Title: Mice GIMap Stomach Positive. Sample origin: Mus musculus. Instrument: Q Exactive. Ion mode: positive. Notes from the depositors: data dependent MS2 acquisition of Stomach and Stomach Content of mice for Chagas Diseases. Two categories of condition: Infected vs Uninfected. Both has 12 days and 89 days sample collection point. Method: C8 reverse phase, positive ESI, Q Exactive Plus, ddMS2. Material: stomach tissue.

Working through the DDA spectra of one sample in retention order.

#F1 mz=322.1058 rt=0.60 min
58.9951(10%) <C2H3S+>
60.0558(16%)
70.0651(100%) <C4H8N+>
76.0214(59%) <C2H6NS+>
84.0442(26%) <C4H6NO+>
90.0548(21%) <C3H8NO2+>
98.0598(3%)
112.0867(12%) <C5H10N3+>
116.0162(18%) <C4H6NOS+>
116.0703(5%) <C5H10NO2+>
120.0805(12%) <C8H10N+>
130.0496(8%) <C5H8NO3+>
142.0318(6%) <C6H8NOS+>
144.0111(14%) <C5H6NO2S+>
158.0922(4%) <C6H12N3O2+>
175.1186(19%)
176.0372(20%) <C6H10NO3S+>
193.0638(37%) <C6H13N2O3S+>
233.0585(14%) <C8H13N2O4S+ (C3H7NO2 lost)>
263.1381(4%)
305.1601(10%)
322.1076(7%) <C11H20N3O6S+ precursor>
Annotation: Likely formula C11H19N3O6S ([M+H]+, ion C11H20N3O6S+). Likely class: Carboxylic acids and derivatives.
Structure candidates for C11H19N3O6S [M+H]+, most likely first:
COC(=O)CNC(=O)C(CS)NC(=O)CCC(N)C(=O)O, p=0.50
other, p=0.50

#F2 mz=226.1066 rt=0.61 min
55.0544(17%) <C4H7+>
56.0496(18%) <C3H6N+>
69.0697(14%) <C5H9+>
70.0651(89%) <C4H8N+>
72.0806(19%) <C4H10N+>
81.0697(20%) <C6H9+>
84.0443(61%) <C4H6NO+>
84.0807(59%) <C5H10N+>
86.0963(48%) <C5H12N+>
91.0539(18%) <C7H7+>
95.0855(14%) <C7H11+>
110.0710(16%)
120.0806(100%) <C8H10N+>
129.1022(18%)
130.9817(45%)
136.0756(25%) <C8H10NO+ (C3H6O3 lost)>
156.9973(47%)
175.1187(15%)
180.1004(21%)
180.1742(22%)
209.0914(21%)
226.1065(39%) <C11H16NO4+ precursor>
Annotation: The ion is C11H16NO4+.

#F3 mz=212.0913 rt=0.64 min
55.0545(6%) <C4H7+>
69.0698(73%) <C5H9+>
70.0651(15%) <C4H8N+>
72.0807(6%) <C4H10N+>
73.0648(7%) <C4H9O+>
84.0442(9%) <C4H6NO+>
84.0806(29%) <C5H10N+>
86.0962(10%)
98.0235(27%) <C4H4NO2+>
110.0234(100%) <C5H4NO2+>
120.0805(25%) <C8H10N+ (C2H4O4 lost)>
124.0390(20%) <C6H6NO2+ (C4H8O2 lost)>
125.0705(7%)
129.1021(11%)
136.0757(10%) <C8H10NO+ (C2H4O3 lost)>
152.0702(6%) <C8H10NO2+ (C2H4O2 lost)>
166.0858(67%) <C9H12NO2+ (CH2O2 lost)>
170.9136(9%)
193.9292(14%)
194.0780(6%)
195.0759(10%)
212.0898(11%) <C10H14NO4+ precursor>
Annotation: The ion is C10H14NO4+.

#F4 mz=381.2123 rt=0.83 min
56.0496(3%)
60.0446(3%)
70.0650(4%) <C4H8N+>
84.0442(8%) <C4H6NO+>
84.0807(100%) <C5H10N+>
101.1072(4%)
102.0549(4%) <C4H8NO2+>
120.0806(19%) <C8H10N+>
129.1020(30%) <C6H13N2O+>
130.0495(4%) <C5H8NO3+>
136.0756(19%) <C8H10NO+>
147.0762(12%) <C5H11N2O3+>
186.1235(4%)
196.0968(4%)
381.2125(40%) <C18H29N4O5+ precursor>
Annotation: Likely formula C18H28N4O5 ([M+H]+, ion C18H29N4O5+).
Structure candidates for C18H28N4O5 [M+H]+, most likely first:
Lys-Ala-Tyr, CC(NC(=O)C(N)CCCCN)C(=O)NC(Cc1ccc(O)cc1)C(=O)O, p=0.05
COC(=O)C(Cc1ccc(O)cc1)NC(=O)CNC(=O)C(N)CCCCN (in silico), p=0.05
other, p=0.90

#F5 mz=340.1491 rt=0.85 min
60.0445(44%) <C2H6NO+>
70.0651(17%) <C4H8N+>
72.0806(11%) <C4H10N+>
83.0602(8%) <C4H7N2+>
84.0443(13%) <C4H6NO+>
84.0807(12%) <C5H10N+>
86.0964(16%) <C5H12N+>
87.0551(8%) <C3H7N2O+>
110.0710(35%) <C5H8N3+>
120.0806(100%) <C8H10N+>
131.0811(23%) <C5H11N2O2+>
136.0756(52%) <C8H10NO+>
159.0766(18%) <C6H11N2O3+>
162.0912(8%) <C10H12NO+>
165.0546(16%) <C9H9O3+>
166.0861(13%) <C9H12NO2+>
182.0807(36%) <C9H12NO3+>
207.1120(32%) <C11H15N2O2+>
223.1076(11%) <C11H15N2O3+>
235.1073(16%) <C12H15N2O3+>
269.1135(9%) <C12H17N2O5+ (C3H5NO lost)>
340.1474(33%) <C15H22N3O6+ precursor>
Annotation: Likely formula C15H21N3O6 ([M+H]+, ion C15H22N3O6+).
Structure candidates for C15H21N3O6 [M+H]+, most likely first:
Ser-Ala-Tyr, CC(NC(=O)C(N)CO)C(=O)NC(Cc1ccc(O)cc1)C(=O)O, p=0.15
other, p=0.85

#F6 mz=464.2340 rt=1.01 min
55.0544(7%) <C4H7+>
60.0445(8%) <C2H6NO+>
72.0807(100%) <C4H10N+>
120.0652(6%) <C4H10NO3+>
131.0811(5%) <C5H11N2O2+>
141.0657(5%) <C6H9N2O2+>
159.0768(5%) <C6H11N2O3+>
159.1123(8%) <C7H15N2O2+>
171.0763(9%) <C7H11N2O3+>
187.1075(7%) <C8H15N2O3+>
189.0866(7%) <C7H13N2O4+>
207.0972(12%) <C7H15N2O5+>
240.1338(21%) <C11H18N3O3+>
252.0728(5%) <C9H10N5O4+>
258.1446(3%)
270.1447(3%)
327.1642(5%) <C13H27O9+>
345.1763(8%) <C14H25N4O6+>
428.2115(8%) <C18H30N5O7+ (2 H2O lost)>
Annotation: Likely formula C18H33N5O9 ([M+H]+, ion C18H34N5O9+).
Structure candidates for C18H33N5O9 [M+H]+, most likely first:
CC(N)C(=O)NC(CO)C(=O)NC(C(=O)NC(CO)C(=O)NC(C(=O)O)C(C)O)C(C)C (in silico), p=0.12
other, p=0.88

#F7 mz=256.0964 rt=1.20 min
55.0544(23%) <C4H7+>
57.0700(34%)
60.0446(23%) <C2H6NO+>
69.0698(27%) <C5H9+>
70.0650(32%) <C4H8N+>
72.0805(13%)
74.0597(17%) <C3H8NO+>
84.0805(53%)
86.0962(67%)
88.0755(30%)
91.0538(14%) <C7H7+>
102.0908(15%)
115.0538(16%) <C9H7+>
120.0805(42%) <C8H10N+>
121.0837(18%)
129.1020(30%)
165.0693(39%) <C13H9+ (C2H5NO3 lost)>
167.0725(16%) <C12H9N+•>
180.0799(28%) <C13H10N+ (C2H4O3 lost)>
182.0959(100%) <C13H12N+ (C2H2O3 lost)>
210.0911(47%) <C14H12NO+ (CH2O2 lost)>
228.1015(92%) <C14H14NO2+ (CO lost)>
Annotation: Tentative composition C15H14NO3+.
Structure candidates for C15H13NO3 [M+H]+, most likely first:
O=Cc1ccc2n1C(Cc1ccccc1)C(=O)OC2, p=0.45
other, p=0.55

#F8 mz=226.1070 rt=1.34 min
55.0545(37%) <C4H7+>
57.0700(22%) <C4H9+>
67.0542(23%) <C5H7+>
69.0698(26%) <C5H9+>
70.0651(100%) <C4H8N+>
72.0806(23%) <C4H10N+>
81.0696(30%) <C6H9+>
83.0852(23%) <C6H11+>
84.0442(83%) <C4H6NO+>
84.0805(39%) <C5H10N+>
86.0962(38%) <C5H12N+>
91.0540(25%) <C7H7+>
95.0854(39%) <C7H11+>
120.0806(60%) <C8H10N+>
121.0838(21%)
136.0754(28%) <C8H10NO+ (C3H6O3 lost)>
141.9857(22%)
180.1022(33%) <C10H14NO2+ (CH2O2 lost)>
180.1740(38%)
207.9785(35%)
209.0921(32%)
226.1075(74%) <C11H16NO4+ precursor>
Annotation: The ion is C11H16NO4+.
